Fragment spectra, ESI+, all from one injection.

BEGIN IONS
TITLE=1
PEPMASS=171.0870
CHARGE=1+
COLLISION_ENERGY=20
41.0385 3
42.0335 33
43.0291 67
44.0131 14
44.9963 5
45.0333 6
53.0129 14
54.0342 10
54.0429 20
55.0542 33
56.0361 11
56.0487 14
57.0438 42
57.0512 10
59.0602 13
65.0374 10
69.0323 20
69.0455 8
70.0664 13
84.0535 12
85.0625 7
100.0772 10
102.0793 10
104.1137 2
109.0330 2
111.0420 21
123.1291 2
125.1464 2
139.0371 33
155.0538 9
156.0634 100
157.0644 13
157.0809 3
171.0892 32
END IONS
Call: The ion is C6H11N4O2+. Retention 177 s.
Assigned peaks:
- 156.0634 = C5H8N4O2+•
- 139.0371 = C5H5N3O2+•
- 111.0420 = C4H5N3O+•
- 69.0323 = C4H5O+
- 59.0602 = C2H7N2+
- 57.0438 = C2H5N2+
- 56.0487 = C3H6N+
- 55.0542 = C4H7+
- 54.0342 = C3H4N+
- 53.0129 = C2HN2+
- 44.9963 = CHO2+
- 44.0131 = CH2NO+
- 42.0335 = C2H4N+

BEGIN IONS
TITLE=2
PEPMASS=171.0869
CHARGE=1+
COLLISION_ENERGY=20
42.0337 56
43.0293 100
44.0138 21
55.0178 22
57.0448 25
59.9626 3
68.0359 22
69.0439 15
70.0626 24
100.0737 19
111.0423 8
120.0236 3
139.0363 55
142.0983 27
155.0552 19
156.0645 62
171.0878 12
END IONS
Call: The ion is C6H11N4O2+. Class: Diazines. Retention 178 s.
Assigned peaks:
- 171.0878 = C6H11N4O2+ precursor
- 156.0645 = C5H8N4O2+•
- 155.0552 = C5H7N4O2+
- 139.0363 = C5H5N3O2+•
- 69.0439 = C3H5N2+
- 57.0448 = C2H5N2+
- 55.0178 = C3H3O+
- 44.0138 = CH2NO+
- 42.0337 = C2H4N+

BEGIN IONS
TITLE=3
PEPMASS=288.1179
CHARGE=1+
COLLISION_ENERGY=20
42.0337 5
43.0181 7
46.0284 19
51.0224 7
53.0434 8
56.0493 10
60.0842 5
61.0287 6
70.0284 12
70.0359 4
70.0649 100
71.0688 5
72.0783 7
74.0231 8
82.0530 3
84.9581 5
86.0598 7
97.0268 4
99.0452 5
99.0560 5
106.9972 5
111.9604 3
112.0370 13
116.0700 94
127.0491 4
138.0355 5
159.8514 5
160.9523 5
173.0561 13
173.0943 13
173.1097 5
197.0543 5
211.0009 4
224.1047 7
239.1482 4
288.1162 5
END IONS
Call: Likely formula C11H17N3O6 ([M+H]+, ion C11H18N3O6+). Retention 180 s.
Ranked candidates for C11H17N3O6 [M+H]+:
- Asp-Gly-Pro, NC(CC(=O)O)C(=O)NCC(=O)N1CCCC1C(=O)O (22%)
- NC(CC(=O)NCC(=O)N1CCCC1C(=O)O)C(=O)O (in silico) (14%)
- something else (64%)
Assigned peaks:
- 288.1162 = C11H18N3O6+ precursor
- 197.0543 = C8H9N2O4+
- 173.0943 = C10H11N3+•
- 127.0491 = C5H7N2O2+
- 116.0700 = C5H10NO2+
- 106.9972 = C2H3O5+
- 86.0598 = C4H8NO+
- 74.0231 = C2H4NO2+
- 70.0649 = C4H8N+
- 70.0284 = C3H4NO+
- 61.0287 = C2H5O2+
- 56.0493 = C3H6N+
- 51.0224 = C4H3+
- 46.0284 = CH4NO+
- 43.0181 = C2H3O+
- 42.0337 = C2H4N+

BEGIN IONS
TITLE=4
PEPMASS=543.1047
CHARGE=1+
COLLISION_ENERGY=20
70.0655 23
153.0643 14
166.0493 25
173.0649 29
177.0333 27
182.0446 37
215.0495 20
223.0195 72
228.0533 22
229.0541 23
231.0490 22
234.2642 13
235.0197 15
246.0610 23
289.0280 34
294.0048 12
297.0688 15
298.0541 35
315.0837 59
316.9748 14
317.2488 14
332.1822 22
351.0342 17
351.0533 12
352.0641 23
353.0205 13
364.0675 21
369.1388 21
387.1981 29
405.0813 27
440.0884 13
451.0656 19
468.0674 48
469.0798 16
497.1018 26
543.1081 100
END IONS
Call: Unknown. Retention 180 s.

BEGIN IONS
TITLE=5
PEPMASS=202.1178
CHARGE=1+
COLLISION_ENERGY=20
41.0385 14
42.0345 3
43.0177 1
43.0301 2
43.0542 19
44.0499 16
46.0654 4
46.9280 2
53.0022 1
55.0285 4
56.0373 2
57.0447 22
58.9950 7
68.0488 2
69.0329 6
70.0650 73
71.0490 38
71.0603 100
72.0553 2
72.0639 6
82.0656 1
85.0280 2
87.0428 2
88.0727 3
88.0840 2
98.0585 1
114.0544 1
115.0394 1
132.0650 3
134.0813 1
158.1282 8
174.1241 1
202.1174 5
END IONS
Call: Likely formula C8H15N3O3 ([M+H]+, ion C8H16N3O3+). Class: Carboxylic acids and derivatives. Retention 180 s.
Ranked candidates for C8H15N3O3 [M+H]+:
- 2-Oxo-5-(3,3-dimethylguanidine-1-yl)pentanoic acid, CN(C)C(N)=NCCCC(=O)C(=O)O (35%)
- 5-(3,3'-dimethylguanidino)-2-oxopentanoate, CN=C(NC)NCCCC(=O)C(=O)O (26%)
- CN(C)NC=NCCCC(=O)C(=O)O (5%)
- something else (34%)
Assigned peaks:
- 202.1174 = C8H16N3O3+ precursor
- 158.1282 = C7H16N3O+
- 71.0603 = C3H7N2+
- 71.0490 = C4H7O+
- 70.0650 = C4H8N+
- 69.0329 = C4H5O+
- 57.0447 = C2H5N2+
- 55.0285 = C2H3N2+
- 46.0654 = C2H8N+
- 44.0499 = C2H6N+
- 43.0542 = C3H7+
- 41.0385 = C3H5+

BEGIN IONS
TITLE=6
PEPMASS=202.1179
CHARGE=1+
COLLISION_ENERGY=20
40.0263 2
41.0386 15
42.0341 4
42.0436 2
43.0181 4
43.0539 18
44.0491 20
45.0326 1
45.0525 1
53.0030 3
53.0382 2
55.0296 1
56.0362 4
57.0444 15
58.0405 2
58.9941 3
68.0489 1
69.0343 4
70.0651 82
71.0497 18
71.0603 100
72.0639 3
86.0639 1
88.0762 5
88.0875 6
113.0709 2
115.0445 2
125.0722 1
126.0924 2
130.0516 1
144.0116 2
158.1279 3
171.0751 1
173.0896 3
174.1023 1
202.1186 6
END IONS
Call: The ion is C8H16N3O3+. Class: Carboxylic acids and derivatives. Retention 181 s.
Assigned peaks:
- 202.1186 = C8H16N3O3+ precursor
- 88.0762 = C4H10NO+
- 71.0603 = C3H7N2+
- 71.0497 = C4H7O+
- 70.0651 = C4H8N+
- 57.0444 = C2H5N2+
- 44.0491 = C2H6N+
- 43.0539 = C3H7+
- 41.0386 = C3H5+

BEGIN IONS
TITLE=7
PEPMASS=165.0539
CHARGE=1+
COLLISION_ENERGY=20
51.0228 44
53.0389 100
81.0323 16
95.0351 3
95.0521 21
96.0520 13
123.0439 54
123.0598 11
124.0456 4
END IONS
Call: The ion is C9H9O3+. Retention 182 s.
Assigned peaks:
- 123.0439 = C7H7O2+
- 81.0323 = C5H5O+
- 53.0389 = C4H5+
- 51.0228 = C4H3+

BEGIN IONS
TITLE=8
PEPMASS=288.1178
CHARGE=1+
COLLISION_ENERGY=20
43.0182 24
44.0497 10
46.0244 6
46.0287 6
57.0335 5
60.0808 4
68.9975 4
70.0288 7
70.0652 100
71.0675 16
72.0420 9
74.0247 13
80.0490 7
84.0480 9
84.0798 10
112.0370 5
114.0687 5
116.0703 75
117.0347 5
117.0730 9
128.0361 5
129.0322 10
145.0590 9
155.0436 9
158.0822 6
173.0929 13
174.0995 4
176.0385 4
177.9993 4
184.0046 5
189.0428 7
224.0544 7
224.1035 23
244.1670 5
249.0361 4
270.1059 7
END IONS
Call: Likely formula C11H17N3O6 ([M+H]+, ion C11H18N3O6+). Retention 183 s.
Ranked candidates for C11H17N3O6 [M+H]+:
- Asp-Gly-Pro, NC(CC(=O)O)C(=O)NCC(=O)N1CCCC1C(=O)O (22%)
- NC(CC(=O)NCC(=O)N1CCCC1C(=O)O)C(=O)O (in silico) (14%)
- something else (64%)
Assigned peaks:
- 224.0544 = C10H10NO5+
- 155.0436 = C6H7N2O3+
- 129.0322 = C9H5O+
- 116.0703 = C5H10NO2+
- 84.0798 = C5H10N+
- 80.0490 = C5H6N+
- 70.0652 = C4H8N+
- 70.0288 = C3H4NO+
- 57.0335 = C3H5O+
- 46.0287 = CH4NO+
- 44.0497 = C2H6N+
- 43.0182 = C2H3O+

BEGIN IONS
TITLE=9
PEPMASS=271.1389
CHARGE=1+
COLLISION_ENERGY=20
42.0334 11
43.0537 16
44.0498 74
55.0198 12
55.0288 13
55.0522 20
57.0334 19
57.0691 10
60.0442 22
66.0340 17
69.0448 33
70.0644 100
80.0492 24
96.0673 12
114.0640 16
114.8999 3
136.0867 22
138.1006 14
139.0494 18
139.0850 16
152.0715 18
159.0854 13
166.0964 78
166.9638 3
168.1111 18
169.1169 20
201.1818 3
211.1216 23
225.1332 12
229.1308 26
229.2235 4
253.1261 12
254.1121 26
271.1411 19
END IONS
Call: Ion formula probably C11H19N4O4+. Retention 183 s.
Assigned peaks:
- 271.1411 = C11H19N4O4+ precursor
- 254.1121 = C11H16N3O4+
- 225.1332 = C10H17N4O2+
- 166.0964 = C8H12N3O+
- 139.0494 = C6H7N2O2+
- 136.0867 = C7H10N3+
- 80.0492 = C5H6N+
- 70.0644 = C4H8N+
- 69.0448 = C3H5N2+
- 66.0340 = C4H4N+
- 60.0442 = C2H6NO+
- 57.0691 = C4H9+
- 57.0334 = C3H5O+
- 55.0288 = C2H3N2+
- 44.0498 = C2H6N+
- 43.0537 = C3H7+
- 42.0334 = C2H4N+

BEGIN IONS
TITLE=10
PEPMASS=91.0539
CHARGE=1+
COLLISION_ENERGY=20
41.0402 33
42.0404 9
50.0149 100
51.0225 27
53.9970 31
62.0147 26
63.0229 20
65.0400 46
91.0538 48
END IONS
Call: The ion is C7H7+. Retention 183 s.
Assigned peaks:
- 91.0538 = C7H7+ precursor
- 63.0229 = C5H3+
- 51.0225 = C4H3+
- 50.0149 = C4H2+•

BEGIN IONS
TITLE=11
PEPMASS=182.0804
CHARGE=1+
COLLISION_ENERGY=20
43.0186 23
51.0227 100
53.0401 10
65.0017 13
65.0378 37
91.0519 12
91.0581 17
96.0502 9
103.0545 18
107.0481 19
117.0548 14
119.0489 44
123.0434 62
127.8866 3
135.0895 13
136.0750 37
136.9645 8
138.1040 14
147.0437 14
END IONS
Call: The ion is C9H12NO3+. Retention 183 s.
Assigned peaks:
- 147.0437 = C9H7O2+
- 136.0750 = C8H10NO+
- 123.0434 = C7H7O2+
- 119.0489 = C8H7O+
- 117.0548 = C5H9O3+
- 107.0481 = C7H7O+
- 103.0545 = C8H7+
- 65.0378 = C5H5+
- 65.0017 = C4HO+
- 51.0227 = C4H3+
- 43.0186 = C2H3O+

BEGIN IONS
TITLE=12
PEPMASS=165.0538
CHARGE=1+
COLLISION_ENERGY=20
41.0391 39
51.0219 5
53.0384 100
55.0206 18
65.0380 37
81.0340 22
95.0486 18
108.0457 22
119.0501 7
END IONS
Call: The ion is C9H9O3+. Retention 183 s.
Assigned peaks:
- 95.0486 = C6H7O+
- 81.0340 = C5H5O+
- 65.0380 = C5H5+
- 53.0384 = C4H5+
- 51.0219 = C4H3+
- 41.0391 = C3H5+

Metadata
Source: Homo sapiens
Mass spectrometer: Bruker TIMS tof MS
Preparation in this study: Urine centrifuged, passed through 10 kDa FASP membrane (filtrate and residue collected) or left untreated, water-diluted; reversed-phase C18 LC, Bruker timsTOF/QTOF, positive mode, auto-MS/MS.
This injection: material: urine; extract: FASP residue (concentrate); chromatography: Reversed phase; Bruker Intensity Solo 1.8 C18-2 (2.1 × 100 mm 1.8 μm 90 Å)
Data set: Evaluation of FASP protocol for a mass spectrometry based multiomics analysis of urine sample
